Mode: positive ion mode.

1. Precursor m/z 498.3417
over 60%: [308.2214 [C18H30NO3+] 326.2324 [C18H32NO4+]]
25 to 60%: [172.1333 [C9H18NO2+] 498.3418 [C27H48NO7+ precursor]]
5 to 25%: [67.0552 [C5H7+] 69.0709 [C5H9+] 71.0858 [C5H11+] 81.0700 [C6H9+] 93.0699 [C7H9+] 95.0855 [C7H11+] 97.1013 [C7H13+] 109.1012 [C8H13+] 121.1012 125.0961 [C8H13O+] 139.1118 [C9H15O+] 154.1227 [C9H16NO+] 170.1176 [C9H16NO2+] 193.1224 [C12H17O2+] 290.2109 [C18H28NO2+] 291.1915 327.2362 480.3299 [C27H46NO6+ (H2O lost)]]
Assignment: Ion formula C27H48NO7+; adduct and structure open. Confidence 0.92. Eluted at 231 s.

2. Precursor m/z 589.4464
over 60%: [277.2158 [C18H29O2+]]
25 to 60%: [67.0535 [C5H7+] 71.0847 [C5H11+] 81.0689 83.0844 93.0687 95.0843 97.0999 99.0792 107.0842 109.1012 [C8H13+] 125.0961 [C8H13O+] 151.1118 [C10H15O+] 161.1325 [C12H17+] 189.1122 [C9H17O4+] 293.2104 [C18H29O3+]]
5 to 25%: [69.0691 [C5H9+] 79.0533 [C6H7+] 105.0686 119.0856 [C9H11+] 133.1012 [C10H13+] 295.2260 [C18H31O3+]]
Assignment: Ion formula C36H61O6+; adduct and structure open. Confidence 0.99. Eluted at 232 s.

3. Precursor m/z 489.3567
over 60%: [67.0546 [C5H7+] 69.0702 [C5H9+] 81.0700 [C6H9+] 95.0855 [C7H11+] 471.3473 [C30H47O4+ (H2O lost)] 489.3589 [C30H49O5+ precursor]]
25 to 60%: [55.0547 [C4H7+] 79.0544 [C6H7+] 83.0856 [C6H11+] 93.0699 [C7H9+] 97.1012 [C7H13+] 105.0699 [C8H9+] 107.0855 [C8H11+] 109.1012 [C8H13+] 119.0856 [C9H11+] 121.1012 131.0856 [C10H11+] 133.1012 [C10H13+] 145.1012 [C11H13+] 147.1168 [C11H15+] 151.1118 [C10H15O+] 453.3366 [C30H45O3+ (2 H2O lost)]]
Assignment: Ion formula C30H49O5+; adduct and structure open. Confidence 0.99. Eluted at 234 s.

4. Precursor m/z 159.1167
over 60%: [159.1170 [C12H15+ precursor]]
25 to 60%: [117.0699 [C9H9+ (C3H6 lost)] 131.0856 [C10H11+ (C2H4 lost)]]
5 to 25%: [91.0543 [C7H7+ (C5H8 lost)] 105.0700 [C8H9+ (C4H6 lost)]]
up to 5%: [67.0546 [C5H7+ (C7H8 lost)] 79.0544 [C6H7+ (C6H8 lost)] 81.0700 [C6H9+ (C6H6 lost)] 93.0699 [C7H9+ (C5H6 lost)] 95.0856 [C7H11+ (C5H4 lost)] 118.0732 129.0703 132.0890 144.0937 157.1015]
Assignment: Ion formula C12H15+; adduct and structure open. Confidence 1.00. Eluted at 235 s.

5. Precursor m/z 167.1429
over 60%: [149.1326 [C11H17+ (H2O lost)] 167.1430 [C11H19O+ precursor]]
25 to 60%: [67.0546 [C5H7+] 69.0702 [C5H9+ (C6H10O lost)] 81.0700 [C6H9+ (C5H10O lost)] 83.0856 [C6H11+ (C5H8O lost)] 93.0699 [C7H9+ (C4H10O lost)] 107.0855 [C8H11+ (C3H8O lost)]]
5 to 25%: [55.0547 [C4H7+] 57.0340 [C3H5O+] 71.0494 [C4H7O+ (C7H12 lost)] 79.0544 [C6H7+ (C5H12O lost)] 84.9598 85.0649 [C5H9O+ (C6H10 lost)] 95.0855 [C7H11+ (C4H8O lost)] 97.0648 [C6H9O+ (C5H10 lost)] 109.1012 [C8H13+ (C3H6O lost)] 111.0804 [C7H11O+ (C4H8 lost)] 121.1012 150.1359]
up to 5%: [83.0493 [C5H7O+ (C6H12 lost)] 123.1167 [C9H15+ (C2H4O lost)]]
Assignment: Ion formula C11H19O+; adduct and structure open. Confidence 1.00. Eluted at 237 s.

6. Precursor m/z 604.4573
over 60%: [604.4586 [C36H62NO6+ precursor]]
5 to 25%: [55.0547 [C4H7+] 67.0546 [C5H7+] 69.0702 [C5H9+] 71.0858 [C5H11+] 79.0544 [C6H7+] 81.0700 [C6H9+] 83.0857 [C6H11+] 93.0699 [C7H9+] 95.0855 [C7H11+] 97.1012 [C7H13+] 99.0805 [C6H11O+] 105.0699 [C8H9+] 107.0856 [C8H11+] 109.1012 [C8H13+] 125.0961 [C8H13O+] 138.1277 [C9H16N+] 292.2270 [C18H30NO2+] 294.2422 [C18H32NO2+] 318.2423 [C20H32NO2+] 390.2627 [C23H36NO4+] 586.4480 [C36H60NO5+ (H2O lost)]]
Assignment: Ion formula probably C36H62NO6+. Confidence 0.78. Eluted at 239 s.

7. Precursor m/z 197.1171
over 60%: [81.0337 [C5H5O+]]
5 to 25%: [55.0547 [C4H7+] 67.0545 [C5H7+] 69.0702 [C5H9+] 79.0545 [C6H7+] 81.0701 [C6H9+] 83.0493 [C5H7O+] 83.0857 [C6H11+] 91.0542 [C7H7+] 95.0491 [C6H7O+] 97.0648 [C6H9O+] 105.0700 [C8H9+ (C3H8O3 lost)] 119.0856 [C9H11+ (C2H6O3 lost)] 133.1012 [C10H13+ (CH2O2 + H2O lost)] 151.1118 [C10H15O+ (CH2O2 lost)] 161.0961 [C11H13O+ (2 H2O lost)] 179.1067 [C11H15O2+ (H2O lost)] 197.1171 [C11H17O3+ precursor]]
up to 5%: [93.0699 [C7H9+] 97.0285 [C5H5O2+] 107.0856 [C8H11+ (C3H6O3 lost)] 109.1012 [C8H13+ (C3H4O3 lost)]]
Assignment: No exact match. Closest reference: Dihydrojasmonic Acid, CCCCCC1C(=O)CCC1CC(=O)O ([M+H-H2O]+ 195.1380), shifted by +1.9793 (+O -CH2). That gives C11H17O3+. The scaffold is a hypothesis. Eluted at 241 s.

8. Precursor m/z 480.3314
over 60%: [480.3317 [C27H46NO6+ precursor]]
25 to 60%: [95.0855 [C7H11+] 100.1121 [C6H14N+] 137.0961 [C9H13O+] 308.2214 [C18H30NO3+]]
5 to 25%: [55.0183 [C3H3O+] 67.0546 [C5H7+] 93.0699 [C7H9+] 109.1012 [C8H13+] 111.0805 [C7H11O+] 119.0855 [C9H11+] 126.1277 [C8H16N+] 154.1227 [C9H16NO+] 165.0911 [C10H13O2+] 172.1333 [C9H18NO2+] 180.1383 [C11H18NO+] 198.1488 [C11H20NO2+] 254.2112 [C15H28NO2+] 280.2268 [C17H30NO2+] 282.2060 [C16H28NO3+] 290.2109 [C18H28NO2+] 462.3213 [C27H44NO5+ (H2O lost)]]
Assignment: Ion formula C27H46NO6+; adduct and structure open. Confidence 0.92. Eluted at 243 s.

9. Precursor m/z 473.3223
over 60%: [100.1121 [C6H14N+]]
25 to 60%: [200.1646 [C11H22NO2+] 228.1595 [C12H22NO3+]]
up to 5%: [95.0855 101.1154 112.1121 130.1228 172.1333 190.1438 229.1627]
Assignment: Ion formula C24H45N2O7+; adduct and structure open. Likely class: Peptidomimetics. Confidence 0.99. Eluted at 244 s.

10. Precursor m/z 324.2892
over 60%: [62.0605 [C2H8NO+]]
5 to 25%: [55.0547 [C4H7+] 67.0546 [C5H7+] 69.0702 [C5H9+] 71.0858 [C5H11+] 81.0701 [C6H9+] 83.0857 [C6H11+] 93.0699 [C7H9+] 95.0856 [C7H11+] 97.1012 [C7H13+] 107.0856 [C8H11+] 109.1013 [C8H13+] 119.0856 [C9H11+] 121.1012 133.1013 [C10H13+] 135.1169 [C10H15+] 154.1227 [C9H16NO+] 306.2061 306.2432 324.2898 [C20H38NO2+ precursor]]
up to 5%: [79.0544 [C6H7+] 99.0805 [C6H11O+]]
Assignment: Lipid NAE 18:2 (C20H37NO2, [M+H]+); chains and positions are not fixed. Confidence 0.95. Eluted at 244 s.

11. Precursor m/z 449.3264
over 60%: [431.3155 [C27H43O4+ (H2O lost)] 449.3252 [C27H45O5+ precursor]]
25 to 60%: [67.0546 [C5H7+] 81.0700 [C6H9+] 97.1012 [C7H13+] 125.0961 [C8H13O+] 413.3053 [C27H41O3+ (2 H2O lost)]]
5 to 25%: [55.0547 [C4H7+] 71.0858 [C5H11+] 83.0856 [C6H11+] 93.0699 [C7H9+] 95.0856 [C7H11+] 105.0699 [C8H9+] 107.0856 [C8H11+] 109.1012 [C8H13+] 133.1012 [C10H13+] 165.1275 [C11H17O+] 189.1122 [C9H17O4+] 261.2213 [C18H29O+] 262.2166 293.2104 [C18H29O3+] 395.2949 [C27H39O2+ (3 H2O lost)]]
Assignment: Ion formula C27H45O5+; adduct and structure open. Confidence 0.92. Eluted at 249 s.

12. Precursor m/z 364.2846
over 60%: [104.0707 [C4H10NO2+]]
25 to 60%: [58.0656 [C3H8N+]]
5 to 25%: [67.0546 [C5H7+] 81.0701 [C6H9+] 93.0700 [C7H9+] 95.0856 [C7H11+] 107.0856 [C8H11+] 109.1013 [C8H13+] 121.1012 135.1169 [C10H15+] 149.1326 [C11H17+] 243.2109 [C18H27+] 261.2213 [C18H29O+] 364.2852 [C22H38NO3+ precursor]]
up to 5%: [69.0702 [C5H9+] 79.0544 [C6H7+] 83.0857 [C6H11+] 131.0856 [C10H11+] 145.1011 [C11H13+] 159.1168 [C12H15+] 163.1480 [C12H19+] 173.1324 [C13H17+]]
Assignment: Level 3: related to FA 18:3 amide of norvaline, with -CH2 (-14.0157 Da). Formula C22H37NO3, [M+H]+. Suggests one CH2 fewer (demethylated form or lower homolog). Eluted at 250 s.

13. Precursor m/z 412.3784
over 60%: [130.1227 [C7H16NO+]]
25 to 60%: [412.3786 [C25H50NO3+ precursor]]
5 to 25%: [95.0855 [C7H11+]]
up to 5%: [57.0704 67.0546 69.0702 71.0494 71.0858 81.0700 113.0961 [C7H13O+] 131.1262]
Assignment: Ion formula C25H50NO3+; adduct and structure open. Likely class: Fatty Acyls. Confidence 0.96. Eluted at 252 s.

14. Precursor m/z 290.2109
over 60%: [164.1071 [C10H14NO+] 192.1383 [C12H18NO+ (C6H10O lost)] 290.2108 [C18H28NO2+ precursor]]
5 to 25%: [55.0547 [C4H7+] 67.0545 [C5H7+] 71.0858 [C5H11+] 79.0544 [C6H7+] 81.0700 [C6H9+] 93.0699 [C7H9+] 97.1012 [C7H13+] 107.0855 [C8H11+] 109.1012 [C8H13+] 125.0960 [C8H13O+] 135.0804 [C9H11O+] 138.1278 [C9H16N+] 153.0909 [C9H13O2+] 176.1433 [C12H18N+] 249.1850 [C16H25O2+ (C2H3N lost)] 262.2163 [C17H28NO+ (CO lost)]]
up to 5%: [99.0804 165.1106 273.1838 [C18H25O2+ (NH3 lost)]]
Assignment: Ion formula C18H28NO2+; adduct and structure open. Confidence 1.00. Eluted at 253 s.

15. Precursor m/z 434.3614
over 60%: [416.3529 [C27H46NO2+ (H2O lost)]]
25 to 60%: [434.3657 [C27H48NO3+ precursor]]
5 to 25%: [81.0701 [C6H9+] 415.3412 417.3560]
up to 5%: [55.0547 67.0545 [C5H7+] 69.0702 [C5H9+] 71.0858 [C5H11+] 79.0545 83.0856 93.0700 95.0855 [C7H11+] 97.1013 99.0804 105.0700 107.0854 109.1012 121.1010 125.0961 133.1012 152.1069 [C9H14NO+]]
Assignment: Ion formula C27H48NO3+; adduct and structure open. Confidence 0.97. Eluted at 253 s.

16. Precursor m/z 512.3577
over 60%: [308.2214 [C18H30NO3+] 340.2485 [C19H34NO4+]]
25 to 60%: [512.3581 [C28H50NO7+ precursor]]
5 to 25%: [67.0545 [C5H7+] 71.0858 [C5H11+] 81.0700 [C6H9+] 83.0856 [C6H11+] 95.0855 [C7H11+] 97.1012 [C7H13+] 99.0804 [C6H11O+] 109.1012 [C8H13+] 125.0961 [C8H13O+] 154.1227 [C9H16NO+] 166.1227 [C10H16NO+] 172.1332 [C9H18NO2+] 193.1224 [C12H17O2+] 242.1751 [C13H24NO3+] 290.2109 [C18H28NO2+] 309.2284 [C15H33O6+] 462.3210 [C27H44NO5+ (CH6O2 lost)] 480.3318 [C27H46NO6+ (CH4O lost)] 494.3476 [C28H48NO6+ (H2O lost)]]
Assignment: Ion formula C28H50NO7+; adduct and structure open. Confidence 0.97. Eluted at 256 s.

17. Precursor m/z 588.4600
over 60%: [588.4628 [C36H62NO5+ precursor]]
5 to 25%: [67.0546 [C5H7+] 81.0700 [C6H9+] 83.0856 [C6H11+] 93.0699 [C7H9+] 95.0855 [C7H11+] 97.1012 [C7H13+] 109.1013 [C8H13+] 125.0961 [C8H13O+] 277.2156 [C18H29O2+] 402.3370 [C26H44NO2+] 570.4526 [C36H60NO4+ (H2O lost)]]
up to 5%: [55.0547 [C4H7+] 69.0702 [C5H9+] 71.0858 [C5H11+] 79.0544 [C6H7+] 107.0855 [C8H11+] 119.0856 [C9H11+] 121.1012 294.2422 [C18H32NO2+] 474.3590 [C29H48NO4+] 569.4402]
Assignment: The ion is best explained as C36H62NO5+. Eluted at 257 s.

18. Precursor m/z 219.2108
over 60%: [121.1012 135.1168 [C10H15+ (C6H12 lost)] 219.2109 [C16H27+ precursor]]
25 to 60%: [81.0700 [C6H9+] 93.0699 [C7H9+] 95.0855 [C7H11+] 107.0855 [C8H11+] 149.1326 [C11H17+ (C5H10 lost)] 163.1482 [C12H19+ (C4H8 lost)]]
5 to 25%: [55.0547 [C4H7+] 57.0703 [C4H9+] 67.0546 [C5H7+] 69.0702 [C5H9+] 79.0544 [C6H7+] 83.0856 [C6H11+] 97.1013 [C7H13+] 109.1012 [C8H13+] 123.1168 [C9H15+ (C7H12 lost)] 137.1326 [C10H17+ (C6H10 lost)] 177.1638 [C13H21+ (C3H6 lost)]]
up to 5%: [91.0542 [C7H7+] 151.1481 [C11H19+ (C5H8 lost)]]
Assignment: Ion formula C16H27+; adduct and structure open. Confidence 1.00. Eluted at 258 s.

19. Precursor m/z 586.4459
over 60%: [586.4473 [C36H60NO5+ precursor]]
5 to 25%: [81.0700 [C6H9+] 95.0855 [C7H11+] 568.4366 [C36H58NO4+ (H2O lost)]]
up to 5%: [55.0547 [C4H7+] 67.0546 [C5H7+] 69.0702 [C5H9+] 71.0858 [C5H11+] 79.0543 [C6H7+] 83.0857 [C6H11+] 93.0699 [C7H9+] 97.1012 [C7H13+] 107.0855 [C8H11+] 109.1012 [C8H13+] 125.0962 [C8H13O+] 133.1012 [C10H13+] 277.2163 [C18H29O2+] 294.2427 [C18H32NO2+] 318.2411 [C20H32NO2+] 336.1802 [C18H26NO5+] 414.3377 [C27H44NO2+] 569.4393]
Assignment: Formula only (level 4): ion C36H60NO5+; adduct uncertain. Eluted at 258 s.

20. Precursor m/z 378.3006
over 60%: [72.0810 [C4H10N+] 118.0862 [C5H12NO2+]]
5 to 25%: [55.0547 [C4H7+] 67.0546 [C5H7+] 79.0544 [C6H7+] 81.0700 [C6H9+] 93.0699 [C7H9+] 95.0855 [C7H11+] 107.0855 [C8H11+] 109.1012 [C8H13+] 121.1011 135.1169 [C10H15+] 243.2108 [C18H27+] 261.2211 [C18H29O+] 332.2944 [C22H38NO+ (CH2O2 lost)] 378.3016 [C23H40NO3+ precursor]]
up to 5%: [69.0702 [C5H9+] 71.0858 [C5H11+] 83.0857 131.0855 149.1325 [C11H17+] 163.1481]
Assignment: Ion formula C23H40NO3+; adduct and structure open. Likely class: Carboxylic acids and derivatives. Confidence 1.00. Eluted at 258 s.

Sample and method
Source given for the study: environmental samples
MS platform: Q Exactive
Preparation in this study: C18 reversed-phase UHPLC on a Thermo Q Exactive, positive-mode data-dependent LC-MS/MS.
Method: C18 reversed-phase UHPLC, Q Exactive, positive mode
Title: EMP 500 Metabolomics
Accession: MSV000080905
